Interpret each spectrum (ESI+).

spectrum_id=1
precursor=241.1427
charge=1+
241.1392; 0.121,
212.0747; 0.084,
209.1168; 0.188 <C12H17O3+ loss of CH4O>,
195.0997; 0.162,
191.1064; 0.104 <C12H15O2+ loss of CH6O2>,
189.0531; 0.170,
182.1256; 0.074,
181.1224; 0.734 <C11H17O2+ loss of C2H4O2>,
164.0784; 0.123,
163.0751; 0.504 <C10H11O2+ loss of C3H10O2>,
145.0643; 0.111 <C10H9O+ loss of C3H12O3>,
136.0829; 0.096,
135.0800; 0.507 <C9H11O+>,
131.0500; 0.087,
117.0719; 0.090,
108.0887; 0.083,
107.0858; 0.679 <C8H11+>,
105.0326; 1.000 <C7H5O+>
Ion C13H21O4+, likely [M+H]+ of C13H20O4; structure open. Retention time: 340 s.

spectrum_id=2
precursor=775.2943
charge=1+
519.1996; 0.017,
401.1458; 0.031,
400.1449; 0.190,
399.1414; 1.000,
396.1810; 0.025,
359.1483; 0.013,
316.0869; 0.011,
315.0835; 0.117 <C15H16NaO6+>,
298.0764; 0.038,
297.0744; 0.196 <C17H13O5+>,
276.0948; 0.011,
275.0919; 0.036,
234.0850; 0.017,
233.0805; 0.080 <C13H13O4+>,
229.0872; 0.011,
204.1047; 0.012,
199.1110; 0.021,
120.0431; 0.011
Composition C40H48NaO14+; not identified further. Likely class: Coumarins and derivatives. Retention time: 380 s.

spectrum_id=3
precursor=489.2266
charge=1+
260.1008; 0.047,
259.0961; 0.246 <C15H15O4+>,
246.1208; 0.182,
246.0860; 0.038,
245.1171; 0.907 <C15H17O3+>,
245.0806; 0.225 <C14H13O4+>,
244.1332; 0.145,
243.1009; 0.026,
229.0858; 0.049 <C14H13O3+>,
204.0738; 0.031,
203.0700; 0.222 <C12H11O3+>,
190.0577; 0.129,
189.0540; 1.000 <C11H9O3+>,
188.0707; 0.130,
187.0389; 0.032,
175.0390; 0.040 <C10H7O3+>,
159.0428; 0.024,
131.0482; 0.141 <C9H7O+>
Composition C30H33O6+; not identified further. Retention time: 377 s.

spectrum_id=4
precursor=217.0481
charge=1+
217.0491; 1.000 <C12H9O4+ (precursor)>,
203.0289; 0.071,
202.0623; 0.017,
202.0252; 0.385 <C11H6O4+•>,
201.0523; 0.040,
190.0567; 0.024,
189.0535; 0.117 <C11H9O3+ loss of CO>,
188.0459; 0.044 <C11H8O3+•>,
187.0362; 0.021,
175.0332; 0.033,
174.0299; 0.170 <C10H6O3+•>,
173.0213; 0.019,
162.0624; 0.016,
161.0589; 0.154 <C10H9O2+ loss of C2O2>,
146.0349; 0.034,
131.0478; 0.031 <C9H7O+ loss of C3H2O3>,
118.0413; 0.019,
115.0524; 0.013
Ion C12H9O4+, likely [M+H]+ of C12H8O4; structure open. Likely class: Coumarins and derivatives. Retention time: 364 s.
Ranked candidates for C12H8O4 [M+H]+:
  sphondin, COc1cc2ccc(=O)oc2c2ccoc12 (30%)
  4-methoxyfuro[3,2-g]chromen-5-one, COc1c2ccoc2cc2occc(=O)c12 (8%)
  Isobergaptene, COc1cc2occc2c2oc(=O)ccc12 (6%)
  3-methoxyfuro[2,3-h]chromen-2-one, COc1cc2ccc3occc3c2oc1=O (5%)
  methoxsalen, COc1c2occc2cc2ccc(=O)oc12 (4%)
  not listed (47%)

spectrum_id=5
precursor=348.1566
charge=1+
348.1574; 1.000 <C20H23NNaO3+ (precursor)>,
346.1295; 0.017,
329.1387; 0.015,
316.0776; 0.017,
273.0771; 0.015,
264.0998; 0.024 <C17H14NO2+ loss of C3H9NaO>,
247.0932; 0.015,
246.0888; 0.151 <C15H13NNaO+>,
229.0842; 0.012 <C14H13O3+>,
225.1085; 0.022,
224.1065; 0.109 <C15H14NO+>,
219.1729; 0.063,
133.1006; 0.018 <C10H13+>,
125.0561; 0.027 <C5H10NaO2+>,
106.0363; 0.013,
105.0327; 0.234 <C7H5O+>,
93.0703; 0.012 <C7H9+>,
79.0538; 0.011 <C6H7+>
Ion C20H23NNaO3+, likely [M+Na]+ of C20H23NO3; structure open. Likely class: Benzene and substituted derivatives. Retention time: 374 s.

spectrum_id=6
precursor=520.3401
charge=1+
520.3417; 0.339 <C26H51NO7P+ (precursor)>,
337.2734; 0.065 <C21H37O3+>,
295.1315; 0.066,
291.1933; 0.023,
282.0780; 0.023,
266.0806; 0.060,
265.0830; 0.030,
260.0978; 0.037,
259.0968; 0.170 <C11H18NO4P+•>,
236.1464; 0.023,
203.0697; 0.030,
193.0487; 0.029,
189.0537; 0.066 <C11H9O3+>,
185.0773; 0.047,
184.0732; 1.000 <C5H15NO4P+>,
155.0107; 0.021,
124.9992; 0.058 <C2H6O4P+>,
86.0964; 0.023
Ion C26H51NO7P+, likely [M+H]+ of C26H50NO7P; structure open. Likely class: Glycerophospholipids. Retention time: 409 s.

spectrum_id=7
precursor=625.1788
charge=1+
622.1310; 0.010,
622.0298; 0.036,
613.1342; 0.014,
581.3263; 0.011,
366.1060; 0.013,
365.1012; 0.072 <C21H17O6+>,
340.0494; 0.011,
335.0534; 0.011,
326.0914; 0.033,
325.0889; 0.131,
324.0840; 1.000,
324.0157; 0.012,
323.1447; 0.040,
322.1423; 0.154 <C20H20NO3+>,
303.0964; 0.012,
302.1005; 0.051 <C16H16NO5+>,
300.1144; 0.012,
287.0760; 0.010
Composition C32H30N2NaO10+; not identified further. Likely class: Quinolines and derivatives. Retention time: 315 s.

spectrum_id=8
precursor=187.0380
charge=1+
187.0385; 1.000 <C11H7O3+ (precursor)>,
185.0602; 0.014,
171.0438; 0.024,
160.0459; 0.013,
159.0438; 0.111 <C10H7O2+ loss of CO>,
157.0658; 0.008,
145.0638; 0.005,
143.0492; 0.029 <C10H7O+ loss of CO2>,
133.0650; 0.009,
132.0505; 0.032,
131.0488; 0.326 <C9H7O+ loss of C2O2>,
129.0702; 0.007,
128.0625; 0.008,
115.0546; 0.022 <C9H7+ loss of C2O3>
Ion C11H7O3+, likely [M+H]+ of C11H6O3; structure open. Likely class: Coumarins and derivatives. Retention time: 326 s.

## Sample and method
Species: Citrus sinensis
Instrument: maXis 4G
Preparation in this study: Leaves extracted with ethanol; LC-MS on a maXis 4G QTOF mass spectrometer.
This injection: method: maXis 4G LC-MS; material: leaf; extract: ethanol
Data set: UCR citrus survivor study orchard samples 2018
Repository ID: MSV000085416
